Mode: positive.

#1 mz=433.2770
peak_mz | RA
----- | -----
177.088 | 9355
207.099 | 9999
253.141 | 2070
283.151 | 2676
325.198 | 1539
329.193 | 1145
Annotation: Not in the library, but it fragments like a known compound (COCN(CO)c1nc(N(COC)COC)nc(N(COC)COC)n1) offset by +56.0626 = +C4H8. 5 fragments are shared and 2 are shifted. Formula C18H36N6O6, [M+H]+. The link is tentative. tR 467 s.
Peak formulas, by exact mass: 177.088 = C7H9N6+ | 207.099 = C8H11N6O+ | 253.141 = C9H21N2O6+

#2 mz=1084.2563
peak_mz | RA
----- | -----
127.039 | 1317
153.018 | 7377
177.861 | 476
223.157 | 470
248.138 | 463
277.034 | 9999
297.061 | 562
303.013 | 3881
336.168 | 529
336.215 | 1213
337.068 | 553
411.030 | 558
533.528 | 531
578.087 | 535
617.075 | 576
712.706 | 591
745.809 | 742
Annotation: No annotation. tR 331 s.

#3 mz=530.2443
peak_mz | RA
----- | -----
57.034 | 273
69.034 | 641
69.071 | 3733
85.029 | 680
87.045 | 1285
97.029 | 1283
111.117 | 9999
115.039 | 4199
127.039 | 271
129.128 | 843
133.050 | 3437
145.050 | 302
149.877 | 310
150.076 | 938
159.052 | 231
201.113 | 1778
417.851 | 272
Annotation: C21H40NO14+; most likely C21H36O14 as [M+NH4]+. No structure assigned. Likely class: Fatty Acyls. tR 252 s.
Peak formulas, by exact mass: 69.034 = C4H5O+ | 69.071 = C5H9+ | 85.029 = C4H5O2+ | 87.045 = C4H7O2+ | 97.029 = C5H5O2+ | 111.117 = C8H15+ | 115.039 = C5H7O3+ | 129.128 = C8H17O+ | 133.050 = C5H9O4+ | 150.076 = C5H12NO4+ | 201.113 = C10H17O4+

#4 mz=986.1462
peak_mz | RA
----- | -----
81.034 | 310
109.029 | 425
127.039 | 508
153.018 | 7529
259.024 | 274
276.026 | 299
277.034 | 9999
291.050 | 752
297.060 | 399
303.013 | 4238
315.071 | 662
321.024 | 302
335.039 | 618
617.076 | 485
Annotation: C42H36NO27+; most likely C42H32O27 as [M+NH4]+. No structure assigned. Likely class: Tannins. tR 225 s.
Peak formulas, by exact mass: 109.029 = C6H5O2+ | 127.039 = C6H7O3+ | 153.018 = C7H5O4+ | 277.034 = C13H9O7+ | 291.050 = C14H11O7+ | 315.071 = C13H15O9+ | 335.039 = C15H11O9+ | 617.076 = C27H21O17+
Candidates for C42H32O27 [M+NH4]+, with the chance of each: COC(=O)c1cc(O)c(O)c(O)c1Oc1cc(C(=O)OC2OC3COC(=O)c4cc(O)c(O)c(O)c4-c4c(cc(O)c(O)c4O)C(=O)OC3C(OC(=O)c3cc(O)c(O)c(O)c3)C2O)cc(O)c1O (in silico): 0.09 | COC(=O)CC1C(=O)OC2C3COC(=O)c4cc(O)c(O)c(O)c4-c4c(cc(O)c(O)c4O)C(=O)OC2C(OC(=O)c2cc(O)c(O)c4c2C1C(O)C(=O)O4)C(OC(=O)c1cc(O)c(O)c(O)c1)O3: 0.05 | COC1OC2COC(=O)c3cc(O)c(O)c(O)c3-c3c(cc(O)c(O)c3O)C(=O)OC2C(OC(=O)c2cc(O)c(O)c(O)c2)C1OC(=O)c1cc(O)c(O)c(O)c1Oc1cc(C(=O)O)cc(O)c1O: 0.04 | other: 0.82

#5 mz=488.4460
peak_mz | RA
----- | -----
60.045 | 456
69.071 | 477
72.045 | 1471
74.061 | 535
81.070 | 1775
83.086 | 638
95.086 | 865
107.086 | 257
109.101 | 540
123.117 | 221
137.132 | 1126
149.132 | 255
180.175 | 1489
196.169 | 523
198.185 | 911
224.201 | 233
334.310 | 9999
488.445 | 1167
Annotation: Tentative composition C32H58NO2+. tR 481 s.
Peak formulas, by exact mass: 60.045 = C2H6NO+ | 69.071 = C5H9+ | 72.045 = C3H6NO+ | 74.061 = C3H8NO+ | 81.070 = C6H9+ | 83.086 = C6H11+ | 95.086 = C7H11+ | 109.101 = C8H13+ | 137.132 = C10H17+ | 180.175 = C12H22N+ | 196.169 = C12H22NO+ | 198.185 = C12H24NO+ | 334.310 = C22H40NO+ | 488.445 = precursor

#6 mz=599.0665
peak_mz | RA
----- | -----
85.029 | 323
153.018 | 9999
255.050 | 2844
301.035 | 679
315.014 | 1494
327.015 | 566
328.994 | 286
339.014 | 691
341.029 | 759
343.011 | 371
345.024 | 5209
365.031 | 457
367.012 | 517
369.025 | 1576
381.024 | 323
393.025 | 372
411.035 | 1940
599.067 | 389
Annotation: The ion is C27H19O16+. tR 283 s.
Peak formulas, by exact mass: 153.018 = C7H5O4+ | 255.050 = C11H11O7+ | 301.035 = C15H9O7+ | 341.029 = C17H9O8+ | 345.024 = C16H9O9+ | 411.035 = C20H11O10+ | 599.067 = precursor

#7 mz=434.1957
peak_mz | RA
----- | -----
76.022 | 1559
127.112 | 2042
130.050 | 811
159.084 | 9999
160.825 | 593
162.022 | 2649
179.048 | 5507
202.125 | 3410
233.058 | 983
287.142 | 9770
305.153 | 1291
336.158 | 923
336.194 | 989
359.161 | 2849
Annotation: C18H32N3O7S+; most likely C18H31N3O7S as [M+H]+. No structure assigned. Likely class: Carboxylic acids and derivatives. tR 292 s.
Peak formulas, by exact mass: 76.022 = C2H6NS+ | 127.112 = C8H15O+ | 130.050 = C5H8NO3+ | 159.084 = C8H15OS+ | 162.022 = C5H8NO3S+ | 287.142 = C13H23N2O3S+ | 305.153 = C13H25N2O4S+ | 336.158 = C13H26N3O5S+ (loss of C5H6O2) | 336.194 = C17H26N3O4+ (loss of CH6O3S)
Candidates for C18H31N3O7S [M+H]+, with the chance of each: CCCCCC(=O)CCSCC(NC(=O)CCC(N)C(=O)O)C(=O)NCC(=O)O (in silico): 0.21 | other: 0.79

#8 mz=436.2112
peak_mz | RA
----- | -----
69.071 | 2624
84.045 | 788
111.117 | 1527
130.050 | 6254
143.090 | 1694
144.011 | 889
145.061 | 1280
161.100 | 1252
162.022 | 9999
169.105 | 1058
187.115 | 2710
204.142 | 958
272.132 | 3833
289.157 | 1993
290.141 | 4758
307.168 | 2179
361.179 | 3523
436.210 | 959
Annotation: C18H34N3O7S+; most likely C18H33N3O7S as [M+H]+. No structure assigned. Likely class: Carboxylic acids and derivatives. tR 285 s.
Peak formulas, by exact mass: 69.071 = C5H9+ | 84.045 = C4H6NO+ | 111.117 = C8H15+ | 130.050 = C5H8NO3+ | 143.090 = C8H15S+ | 144.011 = C5H6NO2S+ | 145.061 = C5H9N2O3+ | 161.100 = C8H17OS+ | 162.022 = C5H8NO3S+ | 169.105 = C10H17S+ | 187.115 = C10H19OS+ | 204.142 = C10H22NOS+ | 272.132 = C13H22NO3S+ | 289.157 = C13H25N2O3S+ | 290.141 = C13H24NO4S+ | 307.168 = C13H27N2O4S+ | 361.179 = C16H29N2O5S+ (loss of C2H5NO2) | 436.210 = precursor

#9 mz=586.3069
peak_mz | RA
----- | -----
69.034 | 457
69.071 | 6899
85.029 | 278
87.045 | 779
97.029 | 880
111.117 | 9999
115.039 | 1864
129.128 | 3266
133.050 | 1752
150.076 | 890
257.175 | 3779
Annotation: C25H48NO14+; most likely C25H44O14 as [M+NH4]+. No structure assigned. tR 381 s.
Peak formulas, by exact mass: 69.034 = C4H5O+ | 69.071 = C5H9+ | 87.045 = C4H7O2+ | 97.029 = C5H5O2+ | 111.117 = C8H15+ | 115.039 = C5H7O3+ | 129.128 = C8H17O+ | 133.050 = C5H9O4+ | 150.076 = C5H12NO4+ | 257.175 = C14H25O4+

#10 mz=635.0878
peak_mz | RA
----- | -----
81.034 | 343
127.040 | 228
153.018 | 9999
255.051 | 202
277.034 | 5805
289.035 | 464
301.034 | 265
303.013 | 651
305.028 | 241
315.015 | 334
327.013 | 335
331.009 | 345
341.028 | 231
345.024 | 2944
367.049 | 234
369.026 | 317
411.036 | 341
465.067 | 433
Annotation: The ion is C27H23O18+. Likely class: Tannins. tR 215 s.
Peak formulas, by exact mass: 153.018 = C7H5O4+ | 277.034 = C13H9O7+ | 289.035 = C14H9O7+ | 345.024 = C16H9O9+ | 465.067 = C20H17O13+

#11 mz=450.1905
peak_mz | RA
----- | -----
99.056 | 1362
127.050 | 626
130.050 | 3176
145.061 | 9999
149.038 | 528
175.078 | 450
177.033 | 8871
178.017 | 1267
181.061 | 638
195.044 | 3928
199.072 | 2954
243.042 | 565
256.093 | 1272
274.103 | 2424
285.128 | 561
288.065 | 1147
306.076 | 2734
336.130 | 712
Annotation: C18H32N3O8S+; most likely C18H31N3O8S as [M+H]+. No structure assigned. Likely class: Carboxylic acids and derivatives. tR 258 s.
Peak formulas, by exact mass: 99.056 = C4H7N2O+ | 127.050 = C5H7N2O2+ | 130.050 = C5H8NO3+ | 145.061 = C5H9N2O3+ | 149.038 = C4H9N2O2S+ | 175.078 = C8H15O2S+ | 178.017 = C5H8NO4S+ | 181.061 = C8H9N2O3+ | 199.072 = C8H11N2O4+ | 256.093 = C10H14N3O5+ | 274.103 = C10H16N3O6+ | 285.128 = C13H21N2O3S+ | 288.065 = C10H14N3O5S+ | 306.076 = C10H16N3O6S+

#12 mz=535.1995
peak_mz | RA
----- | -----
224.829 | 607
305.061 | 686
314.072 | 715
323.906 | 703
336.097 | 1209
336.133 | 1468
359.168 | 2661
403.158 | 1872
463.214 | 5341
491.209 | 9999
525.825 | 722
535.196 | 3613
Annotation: C21H36NaO14+; most likely C21H36O14 as [M+Na]+. No structure assigned. Likely class: Fatty Acyls. This ion alone may not settle the call. tR 252 s.
Peak formulas, by exact mass: 359.168 = C15H28NaO8+ | 403.158 = C16H28NaO10+ | 463.214 = C19H36NaO11+ (loss of C2O3) | 491.209 = C20H36NaO12+ (loss of CO2) | 535.196 = precursor

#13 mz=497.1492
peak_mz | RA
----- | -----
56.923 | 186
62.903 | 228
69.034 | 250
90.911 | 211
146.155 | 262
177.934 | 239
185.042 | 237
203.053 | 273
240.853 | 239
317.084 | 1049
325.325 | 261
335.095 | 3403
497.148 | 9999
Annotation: C17H30NaO15+; most likely C17H30O15 as [M+Na]+. No structure assigned. Likely class: Organooxygen compounds. tR 111 s.
Peak formulas, by exact mass: 69.034 = C4H5O+ | 185.042 = C6H10NaO5+ | 203.053 = C6H12NaO6+ | 317.084 = C11H18NaO9+ | 335.095 = C11H20NaO10+ | 497.148 = precursor

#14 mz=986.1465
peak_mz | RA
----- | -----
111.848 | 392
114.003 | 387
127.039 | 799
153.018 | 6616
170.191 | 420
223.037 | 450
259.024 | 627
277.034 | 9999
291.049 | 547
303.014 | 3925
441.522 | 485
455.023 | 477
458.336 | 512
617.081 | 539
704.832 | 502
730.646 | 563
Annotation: C42H36NO27+; most likely C42H32O27 as [M+NH4]+. No structure assigned. Likely class: Tannins. tR 119 s.
Peak formulas, by exact mass: 127.039 = C6H7O3+ | 153.018 = C7H5O4+ | 259.024 = C13H7O6+ | 277.034 = C13H9O7+ | 291.049 = C14H11O7+ | 455.023 = C21H11O12+
Candidates for C42H32O27 [M+NH4]+, with the chance of each: COC(=O)c1cc(O)c(O)c(O)c1Oc1cc(C(=O)OC2OC3COC(=O)c4cc(O)c(O)c(O)c4-c4c(cc(O)c(O)c4O)C(=O)OC3C(OC(=O)c3cc(O)c(O)c(O)c3)C2O)cc(O)c1O (in silico): 0.09 | COC(=O)CC1C(=O)OC2C3COC(=O)c4cc(O)c(O)c(O)c4-c4c(cc(O)c(O)c4O)C(=O)OC2C(OC(=O)c2cc(O)c(O)c4c2C1C(O)C(=O)O4)C(OC(=O)c1cc(O)c(O)c(O)c1)O3: 0.05 | COC1OC2COC(=O)c3cc(O)c(O)c(O)c3-c3c(cc(O)c(O)c3O)C(=O)OC2C(OC(=O)c2cc(O)c(O)c(O)c2)C1OC(=O)c1cc(O)c(O)c(O)c1Oc1cc(C(=O)O)cc(O)c1O: 0.04 | other: 0.82

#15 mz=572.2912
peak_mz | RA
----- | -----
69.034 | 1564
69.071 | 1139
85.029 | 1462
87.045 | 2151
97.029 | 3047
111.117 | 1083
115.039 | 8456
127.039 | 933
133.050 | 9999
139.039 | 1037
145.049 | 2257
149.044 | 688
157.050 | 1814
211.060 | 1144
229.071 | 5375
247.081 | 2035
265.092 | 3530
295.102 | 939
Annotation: C24H46NO14+; most likely C24H42O14 as [M+NH4]+. No structure assigned. tR 309 s.
Peak formulas, by exact mass: 69.034 = C4H5O+ | 69.071 = C5H9+ | 85.029 = C4H5O2+ | 87.045 = C4H7O2+ | 97.029 = C5H5O2+ | 111.117 = C8H15+ | 115.039 = C5H7O3+ | 127.039 = C6H7O3+ | 133.050 = C5H9O4+ | 139.039 = C7H7O3+ | 145.049 = C6H9O4+ | 149.044 = C5H9O5+ | 157.050 = C7H9O4+ | 211.060 = C10H11O5+ | 229.071 = C10H13O6+ | 247.081 = C10H15O7+ | 265.092 = C10H17O8+ | 295.102 = C11H19O9+

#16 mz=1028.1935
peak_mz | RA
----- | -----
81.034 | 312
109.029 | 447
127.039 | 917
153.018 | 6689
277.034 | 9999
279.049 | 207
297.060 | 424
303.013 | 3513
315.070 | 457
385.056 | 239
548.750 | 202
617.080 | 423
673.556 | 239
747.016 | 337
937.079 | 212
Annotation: No annotation. tR 265 s.

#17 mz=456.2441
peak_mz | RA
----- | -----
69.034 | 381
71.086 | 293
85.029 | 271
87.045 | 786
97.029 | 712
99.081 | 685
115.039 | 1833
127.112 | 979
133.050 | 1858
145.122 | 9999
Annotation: C19H38NO11+; most likely C19H34O11 as [M+NH4]+. No structure assigned. Likely class: Fatty Acyls. tR 275 s.
Peak formulas, by exact mass: 87.045 = C4H7O2+ | 97.029 = C5H5O2+ | 99.081 = C6H11O+ | 115.039 = C5H7O3+ | 127.112 = C8H15O+ | 133.050 = C5H9O4+ | 145.122 = C8H17O2+
Candidates for C19H34O11 [M+NH4]+, with the chance of each: CCCCCC(=O)CCOC1OC(COC2OCC(O)(CO)C2O)C(O)C(O)C1O (in silico): 0.09 | CCCCCC(=O)CCOC1OC(CO)C(O)C(O)C1OC1OCC(O)(CO)C1O (in silico): 0.03 | other: 0.88

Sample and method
Sample origin: Medinilla magnifica
Instrument: Orbitrap Fusion
Run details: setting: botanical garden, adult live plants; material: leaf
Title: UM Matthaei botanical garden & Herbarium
